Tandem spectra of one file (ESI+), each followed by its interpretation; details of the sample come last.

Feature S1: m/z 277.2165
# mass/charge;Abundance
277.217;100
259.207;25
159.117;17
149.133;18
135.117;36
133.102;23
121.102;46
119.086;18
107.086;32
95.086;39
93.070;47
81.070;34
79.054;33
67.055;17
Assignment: The ion is C18H29O2+. Likely class: Fatty Acyls. Estimated probability 1.00. RT 9.8 min.
Peak assignments: 277.217: precursor | 259.207: C18H27O+ | 159.117: C12H15+ | 149.133: C11H17+ | 135.117: C10H15+ | 133.102: C10H13+ | 121.102: C9H13+ | 119.086: C9H11+ | 107.086: C8H11+ | 95.086: C7H11+ | 93.070: C7H9+ | 81.070: C6H9+ | 79.054: C6H7+ | 67.055: C5H7+

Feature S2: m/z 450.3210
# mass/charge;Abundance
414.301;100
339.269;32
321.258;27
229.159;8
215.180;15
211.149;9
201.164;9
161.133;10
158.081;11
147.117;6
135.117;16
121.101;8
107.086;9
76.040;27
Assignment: [M+H]+ of C26H43NO5: Glycoursodeoxycholic acid, CC(CCC(=O)NCC(=O)O)C1CCC2C3C(O)CC4CC(O)CCC4(C)C3CCC12C, or an isomer much like it. Likely class: Steroids and steroid derivatives. Estimated probability 0.98. RT 9.8 min.
Ranked candidates for C26H43NO5 [M+H]+: glycodeoxycholic acid, CC(CCC(=O)NCC(=O)O)C1CCC2C3CCC4CC(O)CCC4(C)C3CC(O)C12C (30%) | Glycoursodeoxycholic acid, CC(CCC(=O)NCC(=O)O)C1CCC2C3C(O)CC4CC(O)CCC4(C)C3CCC12C (11%) | something else (59%)
Peak assignments: 414.301: C26H40NO3+ | 339.269: C24H35O+ | 321.258: C24H33+ | 229.159: C16H21O+ | 215.180: C16H23+ | 211.149: C16H19+ | 201.164: C15H21+ | 161.133: C12H17+ | 158.081: C7H12NO3+ | 147.117: C11H15+ | 135.117: C10H15+ | 121.101: C9H13+ | 107.086: C8H11+ | 76.040: C2H6NO2+

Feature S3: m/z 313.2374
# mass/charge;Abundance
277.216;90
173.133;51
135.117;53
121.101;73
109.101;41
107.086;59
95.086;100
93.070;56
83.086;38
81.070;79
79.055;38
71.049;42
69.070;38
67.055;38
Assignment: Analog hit: FA 18:2;O | [M+H]+ | delta +15.9949 | +O. Likely C18H32O4, observed as [M+H]+. Likely change: an extra oxygen (hydroxylated or oxidized form). The link is tentative. RT 9.8 min.
Peak assignments: 277.216: C18H29O2+ | 135.117: C10H15+ | 121.101: C9H13+ | 109.101: C8H13+ | 107.086: C8H11+ | 95.086: C7H11+ | 93.070: C7H9+ | 83.086: C6H11+ | 81.070: C6H9+ | 79.055: C6H7+ | 71.049: C4H7O+ | 69.070: C5H9+ | 67.055: C5H7+

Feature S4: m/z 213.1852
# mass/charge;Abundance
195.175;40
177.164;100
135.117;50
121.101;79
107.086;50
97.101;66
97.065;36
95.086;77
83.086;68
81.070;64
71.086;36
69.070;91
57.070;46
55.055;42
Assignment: The ion is C13H25O2+. Estimated probability 1.00. RT 10.1 min.
Ranked candidates: 13-Hydroxytridecanoic acid, O=C(O)CCCCCCCCCCCCO as [M+H-H2O]+ (4%) | delta-Tridecalactone, CCCCCCCCC1CCCC(=O)O1 as [M+H]+ (4%) | 8-hydroxytridecanoic acid, CCCCCC(O)CCCCCCC(=O)O as [M+H-H2O]+ (3%) | something else (89%)
Peak assignments: 195.175: C13H23O+ | 177.164: C13H21+ | 135.117: C10H15+ | 107.086: C8H11+ | 97.101: C7H13+ | 97.065: C6H9O+ | 95.086: C7H11+ | 83.086: C6H11+ | 81.070: C6H9+ | 71.086: C5H11+ | 69.070: C5H9+ | 57.070: C4H9+ | 55.055: C4H7+

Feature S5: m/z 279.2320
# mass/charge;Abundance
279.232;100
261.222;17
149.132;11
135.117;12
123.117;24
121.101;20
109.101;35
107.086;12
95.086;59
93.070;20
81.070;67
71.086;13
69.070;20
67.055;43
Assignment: The ion is C18H31O2+. Likely class: Fatty Acyls. Estimated probability 1.00. RT 10.1 min.
Peak assignments: 279.232: precursor | 261.222: C18H29O+ | 149.132: C11H17+ | 135.117: C10H15+ | 123.117: C9H15+ | 121.101: C9H13+ | 109.101: C8H13+ | 107.086: C8H11+ | 95.086: C7H11+ | 93.070: C7H9+ | 81.070: C6H9+ | 71.086: C5H11+ | 69.070: C5H9+ | 67.055: C5H7+

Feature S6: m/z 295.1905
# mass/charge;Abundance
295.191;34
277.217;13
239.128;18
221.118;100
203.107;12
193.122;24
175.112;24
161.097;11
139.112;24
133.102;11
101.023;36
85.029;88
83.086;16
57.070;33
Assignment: The ion is C17H27O4+. Estimated probability 1.00. RT 10.2 min.
Peak assignments: 295.191: precursor | 239.128: C13H19O4+ | 221.118: C13H17O3+ | 193.122: C12H17O2+ | 175.112: C12H15O+ | 161.097: C11H13O+ | 139.112: C9H15O+ | 133.102: C10H13+ | 101.023: C4H5O3+ | 85.029: C4H5O2+ | 83.086: C6H11+ | 57.070: C4H9+

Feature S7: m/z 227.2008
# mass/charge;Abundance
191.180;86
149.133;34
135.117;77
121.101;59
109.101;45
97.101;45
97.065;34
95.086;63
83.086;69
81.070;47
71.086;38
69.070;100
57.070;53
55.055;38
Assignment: The ion is C14H27O2+. Estimated probability 1.00. RT 10.2 min.
Peak assignments: 191.180: C14H23+ | 149.133: C11H17+ | 121.101: C9H13+ | 109.101: C8H13+ | 97.101: C7H13+ | 97.065: C6H9O+ | 95.086: C7H11+ | 83.086: C6H11+ | 81.070: C6H9+ | 71.086: C5H11+ | 69.070: C5H9+ | 57.070: C4H9+ | 55.055: C4H7+

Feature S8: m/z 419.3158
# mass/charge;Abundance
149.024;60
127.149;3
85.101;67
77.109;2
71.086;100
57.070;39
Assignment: C26H43O4+ fits the precursor and fragments; [M+H]+ of C26H42O4. Structure not assigned. RT 10.2 min.
Peak assignments: 149.024: C8H5O3+ | 85.101: C6H13+ | 71.086: C5H11+ | 57.070: C4H9+

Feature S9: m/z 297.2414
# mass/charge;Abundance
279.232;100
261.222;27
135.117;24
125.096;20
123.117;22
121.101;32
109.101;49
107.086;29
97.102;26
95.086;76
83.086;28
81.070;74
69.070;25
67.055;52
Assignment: The ion is C18H33O3+. Estimated probability 1.00. RT 10.3 min.
Peak assignments: 279.232: C18H31O2+ | 261.222: C18H29O+ | 135.117: C10H15+ | 125.096: C8H13O+ | 123.117: C9H15+ | 121.101: C9H13+ | 109.101: C8H13+ | 107.086: C8H11+ | 97.102: C7H13+ | 95.086: C7H11+ | 83.086: C6H11+ | 81.070: C6H9+ | 69.070: C5H9+ | 67.055: C5H7+

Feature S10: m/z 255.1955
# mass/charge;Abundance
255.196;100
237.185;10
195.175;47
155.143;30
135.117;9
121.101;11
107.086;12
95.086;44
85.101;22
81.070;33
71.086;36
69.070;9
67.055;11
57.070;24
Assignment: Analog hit: 8-hydroxy-8-(3-octyloxiran-2-yl)octanoic acid | CCCCCCCCC1OC1C(O)CCCCCCC(=O)O | [M+H-H2O]+ | delta -42.0470 | -C3H6. Ion formula C15H27O3+. Treat the relationship as a lead only. RT 10.4 min.
Peak assignments: 255.196: precursor | 237.185: C15H25O2+ | 155.143: C10H19O+ | 135.117: C10H15+ | 121.101: C9H13+ | 107.086: C8H11+ | 95.086: C7H11+ | 85.101: C6H13+ | 81.070: C6H9+ | 71.086: C5H11+ | 69.070: C5H9+ | 67.055: C5H7+ | 57.070: C4H9+

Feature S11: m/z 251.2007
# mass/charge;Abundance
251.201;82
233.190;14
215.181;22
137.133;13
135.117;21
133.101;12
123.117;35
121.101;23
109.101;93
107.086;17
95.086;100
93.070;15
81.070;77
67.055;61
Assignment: The ion is C16H27O2+. Likely class: Fatty Acyls. Estimated probability 1.00. RT 10.4 min.
Peak assignments: 251.201: precursor | 233.190: C16H25O+ | 215.181: C16H23+ | 137.133: C10H17+ | 135.117: C10H15+ | 133.101: C10H13+ | 123.117: C9H15+ | 121.101: C9H13+ | 109.101: C8H13+ | 107.086: C8H11+ | 95.086: C7H11+ | 93.070: C7H9+ | 81.070: C6H9+ | 67.055: C5H7+

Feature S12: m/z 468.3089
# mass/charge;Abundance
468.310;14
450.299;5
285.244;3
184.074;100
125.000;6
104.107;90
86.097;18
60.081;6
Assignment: LPC 14:0, C22H46NO7P, [M+H]+; lysophosphatidylcholine by its class-specific fragments. RT 10.4 min.
Peak assignments: 468.310: precursor | 450.299: C22H45NO6P+ | 184.074: C5H15NO4P+ | 125.000: C2H6O4P+ | 104.107: C5H14NO+ | 86.097: C5H12N+ | 60.081: C3H10N+

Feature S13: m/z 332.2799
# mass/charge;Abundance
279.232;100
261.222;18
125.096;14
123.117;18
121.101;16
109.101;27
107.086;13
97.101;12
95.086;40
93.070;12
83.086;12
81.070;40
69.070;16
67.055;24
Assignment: Likely formula C18H34O4 ([M+NH4]+, ion C18H38NO4+). Estimated probability 0.95. RT 10.4 min.
Peak assignments: 279.232: C18H31O2+ | 261.222: C18H29O+ | 125.096: C8H13O+ | 123.117: C9H15+ | 121.101: C9H13+ | 109.101: C8H13+ | 107.086: C8H11+ | 97.101: C7H13+ | 95.086: C7H11+ | 93.070: C7H9+ | 83.086: C6H11+ | 81.070: C6H9+ | 69.070: C5H9+ | 67.055: C5H7+

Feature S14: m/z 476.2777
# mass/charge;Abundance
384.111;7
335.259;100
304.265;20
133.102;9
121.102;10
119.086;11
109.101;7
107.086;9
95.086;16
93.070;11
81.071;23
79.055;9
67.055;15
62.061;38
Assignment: [M+H]+ of LPE 18:3, C23H42NO7P (rule-based lipid annotation). RT 10.5 min.
Peak assignments: 335.259: C21H35O3+ | 304.265: C20H34NO+ | 133.102: C10H13+ | 121.102: C9H13+ | 119.086: C9H11+ | 109.101: C8H13+ | 107.086: C8H11+ | 95.086: C7H11+ | 93.070: C7H9+ | 81.071: C6H9+ | 79.055: C6H7+ | 67.055: C5H7+ | 62.061: C2H8NO+

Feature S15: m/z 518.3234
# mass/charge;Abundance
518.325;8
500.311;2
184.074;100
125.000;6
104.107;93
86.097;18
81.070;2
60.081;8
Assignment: Level 3: LPC 18:3 | C26H48NO7P | [M+H]+. RT 10.5 min.
Peak assignments: 518.325: precursor | 184.074: C5H15NO4P+ | 125.000: C2H6O4P+ | 104.107: C5H14NO+ | 86.097: C5H12N+ | 60.081: C3H10N+

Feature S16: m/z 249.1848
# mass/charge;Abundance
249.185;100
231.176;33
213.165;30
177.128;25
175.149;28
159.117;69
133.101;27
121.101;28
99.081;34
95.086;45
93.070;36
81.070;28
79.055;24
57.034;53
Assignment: The ion is C16H25O2+. Estimated probability 0.99. RT 10.5 min.
Peak assignments: 249.185: precursor | 231.176: C16H23O+ | 213.165: C16H21+ | 177.128: C12H17O+ | 175.149: C13H19+ | 159.117: C12H15+ | 133.101: C10H13+ | 121.101: C9H13+ | 99.081: C6H11O+ | 95.086: C7H11+ | 93.070: C7H9+ | 81.070: C6H9+ | 79.055: C6H7+ | 57.034: C3H5O+

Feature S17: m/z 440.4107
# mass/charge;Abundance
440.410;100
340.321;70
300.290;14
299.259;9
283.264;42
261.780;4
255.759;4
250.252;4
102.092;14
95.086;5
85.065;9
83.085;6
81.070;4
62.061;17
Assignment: Likely formula C27H53NO3 ([M+H]+, ion C27H54NO3+). Likely class: Fatty Acyls. Estimated probability 0.97. RT 10.6 min.
Ranked candidates for C27H53NO3 [M+H]+: CCCCCCCCCCCCCCCC(=O)OCCN1C(C)(C)CC(O)CC1(C)C (in silico) (20%) | something else (80%)
Peak assignments: 440.410: precursor | 340.321: C21H42NO2+ | 300.290: C18H38NO2+ | 299.259: C18H35O3+ | 283.264: C18H35O2+ | 102.092: C5H12NO+ | 95.086: C7H11+ | 85.065: C5H9O+ | 83.085: C6H11+ | 81.070: C6H9+ | 62.061: C2H8NO+

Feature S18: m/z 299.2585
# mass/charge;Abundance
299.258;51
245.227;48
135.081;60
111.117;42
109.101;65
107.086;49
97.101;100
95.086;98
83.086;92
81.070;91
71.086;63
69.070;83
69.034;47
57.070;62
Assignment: The ion is C18H35O3+. Likely class: Fatty Acyls. Estimated probability 1.00. RT 10.7 min.
Peak assignments: 299.258: precursor | 245.227: C18H29+ | 135.081: C9H11O+ | 111.117: C8H15+ | 109.101: C8H13+ | 107.086: C8H11+ | 97.101: C7H13+ | 95.086: C7H11+ | 83.086: C6H11+ | 81.070: C6H9+ | 71.086: C5H11+ | 69.070: C5H9+ | 69.034: C4H5O+ | 57.070: C4H9+

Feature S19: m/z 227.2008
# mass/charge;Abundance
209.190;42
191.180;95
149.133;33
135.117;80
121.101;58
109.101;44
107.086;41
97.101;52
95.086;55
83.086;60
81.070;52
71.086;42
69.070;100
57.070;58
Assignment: The ion is C14H27O2+. Estimated probability 1.00. RT 10.7 min.
Peak assignments: 209.190: C14H25O+ | 191.180: C14H23+ | 149.133: C11H17+ | 121.101: C9H13+ | 109.101: C8H13+ | 107.086: C8H11+ | 97.101: C7H13+ | 95.086: C7H11+ | 83.086: C6H11+ | 81.070: C6H9+ | 71.086: C5H11+ | 69.070: C5H9+ | 57.070: C4H9+

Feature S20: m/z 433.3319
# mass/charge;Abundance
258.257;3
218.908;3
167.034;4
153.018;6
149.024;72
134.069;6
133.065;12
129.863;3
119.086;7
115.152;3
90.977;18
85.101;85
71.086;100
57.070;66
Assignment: The ion is C27H45O4+. Likely class: Benzene and substituted derivatives. Estimated probability 1.00. RT 10.7 min.
Peak assignments: 153.018: C7H5O4+ | 149.024: C8H5O3+ | 133.065: C9H9O+ | 119.086: C9H11+ | 85.101: C6H13+ | 71.086: C5H11+ | 57.070: C4H9+

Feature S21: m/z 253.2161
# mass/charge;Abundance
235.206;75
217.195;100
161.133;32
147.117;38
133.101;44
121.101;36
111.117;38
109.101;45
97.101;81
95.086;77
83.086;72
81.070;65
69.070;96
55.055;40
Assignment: The ion is C16H29O2+. Likely class: Fatty Acyls. Estimated probability 1.00. RT 10.7 min.
Peak assignments: 235.206: C16H27O+ | 217.195: C16H25+ | 133.101: C10H13+ | 121.101: C9H13+ | 111.117: C8H15+ | 109.101: C8H13+ | 97.101: C7H13+ | 95.086: C7H11+ | 83.086: C6H11+ | 81.070: C6H9+ | 69.070: C5H9+ | 55.055: C4H7+

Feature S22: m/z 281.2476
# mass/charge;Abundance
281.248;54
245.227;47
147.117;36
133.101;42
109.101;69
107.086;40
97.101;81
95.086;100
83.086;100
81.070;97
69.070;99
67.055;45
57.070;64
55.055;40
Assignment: The ion is C18H33O2+. Likely class: Fatty Acyls. Estimated probability 1.00. RT 10.8 min.
Peak assignments: 281.248: precursor | 245.227: C18H29+ | 147.117: C11H15+ | 133.101: C10H13+ | 109.101: C8H13+ | 107.086: C8H11+ | 97.101: C7H13+ | 95.086: C7H11+ | 83.086: C6H11+ | 81.070: C6H9+ | 69.070: C5H9+ | 67.055: C5H7+ | 57.070: C4H9+ | 55.055: C4H7+

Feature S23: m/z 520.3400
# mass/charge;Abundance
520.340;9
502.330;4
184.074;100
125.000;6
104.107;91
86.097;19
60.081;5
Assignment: Lipid: LPC 18:2 (C26H50NO7P, [M+H]+). The chain is known only by its carbons and double bonds. RT 10.8 min.
Peak assignments: 520.340: precursor | 184.074: C5H15NO4P+ | 125.000: C2H6O4P+ | 104.107: C5H14NO+ | 86.097: C5H12N+ | 60.081: C3H10N+

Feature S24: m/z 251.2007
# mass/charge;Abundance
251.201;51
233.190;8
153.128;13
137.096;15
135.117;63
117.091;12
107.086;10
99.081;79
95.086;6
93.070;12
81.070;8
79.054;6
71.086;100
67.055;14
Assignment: The ion is C16H27O2+. Estimated probability 1.00. RT 10.9 min.
Peak assignments: 251.201: precursor | 233.190: C16H25O+ | 153.128: C10H17O+ | 137.096: C9H13O+ | 135.117: C10H15+ | 117.091: C6H13O2+ | 107.086: C8H11+ | 99.081: C6H11O+ | 95.086: C7H11+ | 93.070: C7H9+ | 81.070: C6H9+ | 79.054: C6H7+ | 71.086: C5H11+ | 67.055: C5H7+

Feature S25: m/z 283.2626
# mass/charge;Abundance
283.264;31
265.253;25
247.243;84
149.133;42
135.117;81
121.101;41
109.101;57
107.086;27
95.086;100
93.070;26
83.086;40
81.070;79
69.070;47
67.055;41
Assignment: The ion is C18H35O2+. Possibly formed in the source. Estimated probability 1.00. RT 10.9 min.
Peak assignments: 283.264: precursor | 265.253: C18H33O+ | 247.243: C18H31+ | 149.133: C11H17+ | 135.117: C10H15+ | 121.101: C9H13+ | 109.101: C8H13+ | 107.086: C8H11+ | 95.086: C7H11+ | 93.070: C7H9+ | 83.086: C6H11+ | 81.070: C6H9+ | 69.070: C5H9+ | 67.055: C5H7+

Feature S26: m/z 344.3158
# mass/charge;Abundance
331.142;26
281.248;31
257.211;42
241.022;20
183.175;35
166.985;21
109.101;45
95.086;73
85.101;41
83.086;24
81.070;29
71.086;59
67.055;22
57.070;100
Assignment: The ion is C20H42NO3+. Estimated probability 0.99. RT 10.9 min.
Peak assignments: 281.248: C18H33O2+ | 257.211: C15H29O3+ | 183.175: C12H23O+ | 109.101: C8H13+ | 95.086: C7H11+ | 85.101: C6H13+ | 83.086: C6H11+ | 81.070: C6H9+ | 71.086: C5H11+ | 67.055: C5H7+ | 57.070: C4H9+

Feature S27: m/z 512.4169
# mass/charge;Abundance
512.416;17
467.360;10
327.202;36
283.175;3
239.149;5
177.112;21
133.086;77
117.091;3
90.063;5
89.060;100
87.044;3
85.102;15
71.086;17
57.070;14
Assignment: Likely formula C26H54O8 ([M+NH4]+, ion C26H58NO8+). Likely class: Organooxygen compounds. Estimated probability 0.94. RT 11.0 min.
Ranked candidates for C26H54O8 [M+NH4]+: Dodecylheptaglycol, CCCCCCCCCCCCOCCOCCOCCOCCOCCOCCOCCO (30%) | CCCCCCCCCCC(C)OCCOCCOCCOCCOCCOCCOCCO (in silico) (5%) | something else (65%)
Peak assignments: 512.416: precursor | 467.360: C24H51O8+ | 327.202: C14H31O8+ | 239.149: C10H23O6+ | 177.112: C8H17O4+ | 133.086: C6H13O3+ | 89.060: C4H9O2+ | 85.102: C6H13+ | 71.086: C5H11+ | 57.070: C4H9+

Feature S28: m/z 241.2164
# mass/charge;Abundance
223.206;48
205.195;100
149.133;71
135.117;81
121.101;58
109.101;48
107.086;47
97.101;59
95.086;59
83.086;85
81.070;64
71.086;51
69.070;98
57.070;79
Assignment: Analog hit: 16-hydroxypalmitic acid | O=C(O)CCCCCCCCCCCCCCCO | [M+H-H2O]+ | delta -14.0157 | -CH2. Ion formula C15H29O2+. RT 11.0 min.
Peak assignments: 223.206: C15H27O+ | 205.195: C15H25+ | 121.101: C9H13+ | 109.101: C8H13+ | 107.086: C8H11+ | 97.101: C7H13+ | 95.086: C7H11+ | 83.086: C6H11+ | 81.070: C6H9+ | 71.086: C5H11+ | 69.070: C5H9+ | 57.070: C4H9+

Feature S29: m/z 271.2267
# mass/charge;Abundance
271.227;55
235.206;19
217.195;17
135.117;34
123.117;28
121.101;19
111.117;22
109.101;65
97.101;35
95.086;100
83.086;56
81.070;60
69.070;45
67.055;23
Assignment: Level 3: related to FA 16:1, with +O (+15.9949 Da). So [M+H]+ of C16H30O3. Likely change: an extra oxygen (hydroxylated or oxidized form). The formula is firmer than the structure. RT 11.0 min.
Peak assignments: 271.227: precursor | 235.206: C16H27O+ | 135.117: C10H15+ | 123.117: C9H15+ | 121.101: C9H13+ | 111.117: C8H15+ | 109.101: C8H13+ | 97.101: C7H13+ | 95.086: C7H11+ | 83.086: C6H11+ | 81.070: C6H9+ | 69.070: C5H9+ | 67.055: C5H7+

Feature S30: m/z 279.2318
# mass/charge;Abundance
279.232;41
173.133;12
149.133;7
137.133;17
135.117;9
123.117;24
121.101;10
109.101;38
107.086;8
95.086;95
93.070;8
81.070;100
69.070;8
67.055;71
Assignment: The ion is C18H31O2+. Likely class: Fatty Acyls. Estimated probability 1.00. RT 11.0 min.
Peak assignments: 279.232: precursor | 149.133: C11H17+ | 137.133: C10H17+ | 135.117: C10H15+ | 123.117: C9H15+ | 121.101: C9H13+ | 109.101: C8H13+ | 107.086: C8H11+ | 95.086: C7H11+ | 93.070: C7H9+ | 81.070: C6H9+ | 69.070: C5H9+ | 67.055: C5H7+

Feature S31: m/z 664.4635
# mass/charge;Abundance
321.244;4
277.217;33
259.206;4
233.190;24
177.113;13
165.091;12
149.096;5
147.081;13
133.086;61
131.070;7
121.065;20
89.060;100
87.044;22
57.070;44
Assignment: Level 3: related to the [M+NH4]+ ion of Nonoxynol-9, CCCCCCCCCc1ccc(OCCOCCOCCOCCOCCOCCOCCOCCOCCO)cc1, with +CH2O (+30.0106 Da). Ion C34H66NO11+, neutral C34H62O11. The link is tentative. RT 11.1 min.
Peak assignments: 321.244: C20H33O3+ | 277.217: C18H29O2+ | 177.113: C8H17O4+ | 165.091: C10H13O2+ | 149.096: C10H13O+ | 147.081: C10H11O+ | 133.086: C6H13O3+ | 131.070: C6H11O3+ | 121.065: C8H9O+ | 89.060: C4H9O2+ | 87.044: C4H7O2+ | 57.070: C4H9+

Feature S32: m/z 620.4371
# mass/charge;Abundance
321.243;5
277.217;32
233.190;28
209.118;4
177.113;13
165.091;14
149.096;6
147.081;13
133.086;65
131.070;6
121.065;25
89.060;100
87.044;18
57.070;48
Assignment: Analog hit: Nonoxynol-9 | CCCCCCCCCc1ccc(OCCOCCOCCOCCOCCOCCOCCOCCOCCO)cc1 | [M+NH4]+ | delta -14.0157 | -CH2. Formula C32H58O10, [M+NH4]+. Likely change: one CH2 fewer (demethylated form or lower homolog). RT 11.1 min.
Peak assignments: 321.243: C20H33O3+ | 277.217: C18H29O2+ | 233.190: C16H25O+ | 209.118: C12H17O3+ | 177.113: C8H17O4+ | 165.091: C10H13O2+ | 149.096: C10H13O+ | 147.081: C10H11O+ | 133.086: C6H13O3+ | 131.070: C6H11O3+ | 121.065: C8H9O+ | 89.060: C4H9O2+ | 87.044: C4H7O2+ | 57.070: C4H9+

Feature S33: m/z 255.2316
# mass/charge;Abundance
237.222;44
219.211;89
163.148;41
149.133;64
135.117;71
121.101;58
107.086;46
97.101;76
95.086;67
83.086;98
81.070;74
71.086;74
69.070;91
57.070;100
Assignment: The ion is C16H31O2+. Likely class: Fatty Acyls. Estimated probability 1.00. RT 11.1 min.
Peak assignments: 237.222: C16H29O+ | 219.211: C16H27+ | 135.117: C10H15+ | 121.101: C9H13+ | 107.086: C8H11+ | 97.101: C7H13+ | 95.086: C7H11+ | 83.086: C6H11+ | 81.070: C6H9+ | 71.086: C5H11+ | 69.070: C5H9+ | 57.070: C4H9+

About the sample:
Mass spectrometer: Q Exactive
Run details: extract: methanol-water 1:1; material: Cheese; method: reverse phase C18, positive ESI, Q Exactive
Data set: Burger ingredients common human diet
Accession: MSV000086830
